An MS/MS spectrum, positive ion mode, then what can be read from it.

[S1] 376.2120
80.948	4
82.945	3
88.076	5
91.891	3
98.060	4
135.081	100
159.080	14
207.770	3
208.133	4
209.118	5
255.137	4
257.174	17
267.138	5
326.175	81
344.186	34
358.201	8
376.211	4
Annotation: The ion is C21H30NO5+. Confidence 1.00. Observed at 5.8 min.
Annotated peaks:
  376.211 precursor
  358.201 C21H28NO4+ (loss of H2O)
  344.186 C20H26NO4+ (loss of CH4O)
  326.175 C20H24NO3+ (loss of CH6O2)
  267.138 C18H19O2+
  257.174 C14H25O4+
  209.118 C12H17O3+
  159.080 C11H11O+
  135.081 C9H11O+
  88.076 C4H10NO+

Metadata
Source given for the study: Ocean Environmental Samples
MS platform: Q Exactive
Study design: Environmental ocean samples collected (EcoHAB, MBARI) were profiled by untargeted LC-MS on a Q Exactive. Domoic acid and related toxin standards, blanks and QC runs were included. No experimental comparison is designed.
Method: Q Exactive
Study: 220420 EcoHABMBARI0421 EnvMetabOrbi
Keywords: Ocean
Repository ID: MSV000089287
